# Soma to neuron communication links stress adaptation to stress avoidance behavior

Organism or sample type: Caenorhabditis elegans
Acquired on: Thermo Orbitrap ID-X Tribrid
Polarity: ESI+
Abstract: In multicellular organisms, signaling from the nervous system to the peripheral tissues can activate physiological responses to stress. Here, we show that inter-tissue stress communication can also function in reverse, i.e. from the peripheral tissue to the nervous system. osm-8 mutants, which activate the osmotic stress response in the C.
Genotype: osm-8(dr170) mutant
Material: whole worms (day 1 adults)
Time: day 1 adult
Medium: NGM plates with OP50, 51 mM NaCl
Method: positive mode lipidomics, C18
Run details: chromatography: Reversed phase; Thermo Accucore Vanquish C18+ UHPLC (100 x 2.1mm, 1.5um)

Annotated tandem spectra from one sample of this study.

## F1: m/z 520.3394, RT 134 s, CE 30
(184.0730;100) C5H15NO4P+
Lipid: LPC 18:2 (C26H50NO7P, [M+H]+). Double-bond position and branching are not determined.

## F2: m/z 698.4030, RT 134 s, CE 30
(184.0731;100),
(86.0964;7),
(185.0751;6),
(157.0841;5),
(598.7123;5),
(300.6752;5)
No annotation.

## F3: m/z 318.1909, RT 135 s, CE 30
(97.0647;100) C6H9O+,
(99.0438;62) C5H7O2+,
(115.0751;56) C6H11O2+,
(113.0595;49) C6H9O2+,
(123.0807;41) C8H11O+,
(101.0593;39) C5H9O2+
Best ion formula, uncertain: C15H28NO6+. Confidence 0.87.

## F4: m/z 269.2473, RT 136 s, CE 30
(109.1011;100) C8H13+,
(165.0910;83),
(123.1165;70) C9H15+,
(243.1822;58)
Ion formula C17H33O2+; adduct and structure open. Confidence 0.92.
Ranked candidates for C17H32O2 [M+H]+: 0.09 2,4-Heptadecanedione, CCCCCCCCCCCCCC(=O)CC(C)=O; 0.05 4-[3-(4-hydroxycyclohexyl)pentan-3-yl]cyclohexan-1-ol, CCC(CC)(C1CCC(O)CC1)C1CCC(O)CC1; 0.04 CC1(O)CCC(C(C)(C)C2CCC(C)(O)CC2)CC1; 0.82 other

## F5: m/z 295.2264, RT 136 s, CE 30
(123.1171;100) C9H15+,
(109.1010;59) C8H13+,
(123.0804;38) C8H11O+,
(137.1316;29) C10H17+,
(100.8518;28),
(200.7898;28)
Ion formula C18H31O3+; adduct and structure open. Confidence 0.96.

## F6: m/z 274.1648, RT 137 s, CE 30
(239.1277;100) C13H19O4+ (loss of H2O + NH3),
(193.1224;71) C12H17O2+ (loss of CH7NO3),
(113.0597;71) C6H9O2+,
(211.1334;58) C12H19O3+ (loss of CH5NO2),
(257.1403;39),
(161.9591;34),
(221.1161;33) C13H17O3+ (loss of 2 H2O + NH3),
(173.9761;31),
(142.0535;30)
Ion C13H24NO5+, likely [M+NH4]+ of C13H20O5; structure open. Confidence 0.97.

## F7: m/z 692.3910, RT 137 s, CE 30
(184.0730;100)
Not annotated.

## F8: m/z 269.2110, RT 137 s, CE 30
(109.1009;100) C8H13+,
(137.1335;98),
(123.1162;84) C9H15+,
(149.1329;80) C11H17+,
(101.0192;67)
Ion formula C16H29O3+; adduct and structure open. Confidence 0.99.

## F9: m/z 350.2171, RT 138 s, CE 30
(97.0653;100) C6H9O+,
(101.0602;95) C5H9O2+,
(99.0439;88) C5H7O2+,
(89.0598;71) C4H9O2+
Ion formula C16H32NO7+; adduct and structure open. Confidence 0.95.

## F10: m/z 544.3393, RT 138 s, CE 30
(184.0729;100) C5H15NO4P+,
(104.1067;53) C5H14NO+,
(544.3401;14) C28H51NO7P+ precursor,
(86.0960;7) C5H12N+,
(526.3300;6)
[M+H]+ of LPC 20:4, C28H50NO7P (rule-based lipid annotation). Double-bond position and branching are not determined.

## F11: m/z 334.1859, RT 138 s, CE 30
(97.0647;100) C6H9O+,
(113.0599;54) C6H9O2+,
(101.0594;42) C5H9O2+,
(115.0749;42) C6H11O2+,
(69.0698;33) C5H9+,
(123.0800;29) C8H11O+,
(99.0440;24) C5H7O2+,
(131.0698;22) C6H11O3+
Ion formula C15H28NO7+; adduct and structure open. Confidence 0.97.

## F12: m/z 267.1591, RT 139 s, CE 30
(109.1009;100) C8H13+,
(123.0803;83) C8H11O+,
(83.0862;65) C6H11+,
(186.0025;54),
(57.0552;52)
Ion formula C15H23O4+; adduct and structure open. Confidence 0.96.

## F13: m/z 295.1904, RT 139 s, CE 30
(123.1167;100) C9H15+,
(109.1011;48) C8H13+,
(123.0804;39) C8H11O+,
(95.0855;31) C7H11+,
(137.1335;25)
Ion formula C17H27O4+; adduct and structure open. Confidence 0.95.

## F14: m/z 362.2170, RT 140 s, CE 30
(99.0439;100) C5H7O2+,
(97.0649;87) C6H9O+,
(113.0597;57) C6H9O2+,
(101.0596;49) C5H9O2+,
(123.0810;38) C8H11O+,
(192.2331;37),
(176.9614;34)
Ion formula C17H32NO7+; adduct and structure open. Confidence 0.97.
Ranked candidates for C17H28O7 [M+NH4]+: 0.11 [6-oxo-6-(2-prop-2-enoyloxyethoxy)hexyl] 6-hydroxyhexanoate, C=CC(=O)OCCOC(=O)CCCCCOC(=O)CCCCCO; 0.04 C=CC(=O)OCCCOC(C1COC(C)(C)O1)C1COC(C)(C)O1; 0.85 other

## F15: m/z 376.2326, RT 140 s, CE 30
(88.1122;100) C5H14N+,
(97.0646;84) C6H9O+,
(99.0437;68) C5H7O2+,
(113.0597;49) C6H9O2+,
(293.1583;40) C13H25O7+ (loss of C5H9N),
(115.8756;39),
(137.0984;38),
(214.7602;37)
Best ion formula, uncertain: C18H34NO7+. Confidence 0.71.

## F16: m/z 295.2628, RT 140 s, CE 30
(123.1168;100) C9H15+,
(109.1011;90) C8H13+,
(123.0802;55) C8H11O+,
(295.2655;48) C19H35O2+ precursor,
(149.1322;38) C11H17+,
(137.1330;37) C10H17+,
(127.1119;35) C8H15O+
Ion formula C19H35O2+; adduct and structure open. Confidence 0.99.

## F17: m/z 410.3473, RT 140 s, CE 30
(89.0595;100),
(71.0854;95) C5H11+,
(83.0854;74) C6H11+,
(85.1013;73) C6H13+,
(133.0859;56),
(97.0645;45) C6H9O+,
(195.1227;43) C8H19O5+,
(302.9728;40),
(57.0701;39) C4H9+,
(51.0777;35)
Ion C21H48NO6+, likely [M+NH4]+ of C21H44O6; structure open. Class: Organooxygen compounds. Confidence 0.95.
Ranked candidates for C21H44O6 [M+NH4]+: 0.09 CCCCCCCCCCOCC(C)OCCOCCOCCOCCO (in silico); 0.05 CCCCCCCCCCOCCCOCCOCCOCCOCCO (in silico); 0.86 other

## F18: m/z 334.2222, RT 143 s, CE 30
(97.0648;100) C6H9O+,
(113.0597;66) C6H9O2+,
(101.0596;55) C5H9O2+,
(99.0436;53) C5H7O2+,
(115.0752;50) C6H11O2+,
(111.0805;49) C7H11O+,
(109.0649;48) C7H9O+,
(123.0802;45) C8H11O+,
(169.0861;31) C9H13O3+,
(131.0700;30) C6H11O3+,
(81.0693;27) C6H9+,
(145.0887;25),
(51.9899;24),
(55.0540;24) C4H7+
Ion formula C16H32NO6+; adduct and structure open. Confidence 0.98.

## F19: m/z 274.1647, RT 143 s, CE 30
(193.1220;100) C12H17O2+ (loss of CH7NO3),
(221.1178;77) C13H17O3+ (loss of 2 H2O + NH3),
(239.1286;69),
(113.0596;61) C6H9O2+,
(257.1393;45)
Ion formula C13H24NO5+; adduct and structure open. Confidence 0.97.

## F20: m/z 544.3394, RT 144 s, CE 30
(184.0732;100) C5H15NO4P+,
(104.1068;65) C5H14NO+,
(544.3392;16) C28H51NO7P+ precursor,
(526.3284;8) C28H49NO6P+ (loss of H2O),
(86.0962;6) C5H12N+
[M+H]+ of LPC 20:4, C28H50NO7P (rule-based lipid annotation).

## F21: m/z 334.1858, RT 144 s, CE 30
(97.0648;100) C6H9O+,
(101.0598;78) C5H9O2+,
(113.0598;63) C6H9O2+,
(131.0698;43) C6H11O3+,
(99.0438;33) C5H7O2+,
(55.0540;27) C4H7+,
(115.0752;26) C6H11O2+,
(94.9450;25),
(73.0655;23) C4H9O+,
(160.1858;22)
Ion formula C15H28NO7+; adduct and structure open. Confidence 0.97.

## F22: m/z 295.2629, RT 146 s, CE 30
(123.1166;100) C9H15+,
(109.1011;88) C8H13+,
(123.0804;70) C8H11O+,
(149.1329;40) C11H17+,
(239.0591;40)
Ion formula C19H35O2+; adduct and structure open. Confidence 0.97.

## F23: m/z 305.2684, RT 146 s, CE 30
(71.0854;100) C5H11+,
(57.0699;79) C4H9+,
(85.1013;76) C6H13+,
(83.0854;46) C6H11+,
(113.0593;43) C6H9O2+,
(51.0401;38)
Ion C17H37O4+, likely [M+H]+ of C17H36O4; structure open. Class: Organooxygen compounds. Confidence 0.95.
Ranked candidates for C17H36O4 [M+H]+: 0.17 2-[2-(2-undecoxyethoxy)ethoxy]ethanol, CCCCCCCCCCCOCCOCCOCCO; 0.13 2-[2-[2-(8-methyldecoxy)ethoxy]ethoxy]ethanol, CCC(C)CCCCCCCOCCOCCOCCO; 0.70 other

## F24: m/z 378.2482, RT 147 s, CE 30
(97.0648;100) C6H9O+,
(99.0440;91) C5H7O2+,
(101.0599;71) C5H9O2+,
(85.0646;66) C5H9O+,
(57.0333;52) C3H5O+,
(113.0599;47) C6H9O2+,
(71.0489;41) C4H7O+,
(88.1119;38),
(259.7438;34),
(141.0915;33) C8H13O2+,
(303.3259;29)
Ion formula C18H36NO7+; adduct and structure open. Confidence 0.99.

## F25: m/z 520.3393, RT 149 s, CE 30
(184.0731;100) C5H15NO4P+,
(104.1068;67) C5H14NO+,
(185.0765;23),
(105.1102;15),
(503.3322;12),
(86.0962;6) C5H12N+
[M+H]+ of LPC 18:2, C26H50NO7P (rule-based lipid annotation).

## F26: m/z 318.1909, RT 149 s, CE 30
(99.0438;100) C5H7O2+,
(97.0648;81) C6H9O+,
(115.0754;55) C6H11O2+,
(113.0595;46) C6H9O2+,
(101.0595;39) C5H9O2+,
(157.0854;39) C8H13O3+,
(109.0646;29) C7H9O+,
(56.0623;29),
(109.1015;28) C8H13+,
(93.9370;25),
(68.1005;24)
Best ion formula, uncertain: C15H28NO6+. Confidence 0.87.

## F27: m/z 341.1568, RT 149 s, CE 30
(95.0852;100) C7H11+,
(209.0780;89) C9H14NaO4+,
(109.1009;77) C8H13+
Ion formula C15H26NaO7+; adduct and structure open. Another ion of the same compound would help confirm this. Confidence 0.91.

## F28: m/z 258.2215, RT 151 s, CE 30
(150.1277;100) C10H16N+,
(258.2226;45) C18H28N+ precursor,
(113.0597;25),
(98.0959;22) C6H12N+,
(188.2419;17),
(149.0035;17)
Ion formula C18H28N+; adduct and structure open. Confidence 0.91.

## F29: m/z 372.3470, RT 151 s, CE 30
(88.1122;100) C5H14N+,
(97.1010;38) C7H13+,
(85.9290;32),
(113.0601;31) C6H9O2+,
(71.9230;31)
Ion formula C22H46NO3+; adduct and structure open. Confidence 0.91.

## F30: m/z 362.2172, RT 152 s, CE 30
(99.0438;100) C5H7O2+,
(97.0646;67) C6H9O+,
(113.0594;58) C6H9O2+,
(101.0595;47) C5H9O2+,
(123.0802;34) C8H11O+,
(115.0750;33) C6H11O2+,
(111.0799;30) C7H11O+,
(104.9921;29),
(88.1117;26),
(74.0963;23),
(157.0858;21) C8H13O3+,
(95.0852;21) C7H11+,
(57.0334;20) C3H5O+,
(59.0491;19) C3H7O+
Ion formula C17H32NO7+; adduct and structure open. Confidence 0.98.

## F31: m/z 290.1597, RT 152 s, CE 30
(169.0855;100) C9H13O3+,
(227.1278;35) C12H19O4+ (loss of CH5NO2),
(127.0746;25) C7H11O2+,
(111.0442;23) C6H7O2+,
(125.9010;17)
Ion formula C13H24NO6+; adduct and structure open. Confidence 0.96.

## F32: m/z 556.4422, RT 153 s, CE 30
(89.0596;100) C4H9O2+,
(133.0863;70) C6H13O3+,
(119.0857;52) C9H11+,
(218.0210;36),
(177.1118;35) C8H17O4+,
(490.4119;26),
(86.0024;23),
(184.9478;22)
Ion formula C28H62NO9+; adduct and structure open. Class: Organooxygen compounds. Confidence 0.99.

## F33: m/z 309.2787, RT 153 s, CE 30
(137.1323;100) C10H17+,
(121.1014;78) C9H13+,
(155.1423;76) C10H19O+,
(309.2797;71) C20H37O2+ precursor,
(109.1019;63) C8H13+,
(123.1169;60) C9H15+,
(67.0960;52)
Ion formula C20H37O2+; adduct and structure open. Confidence 1.00.
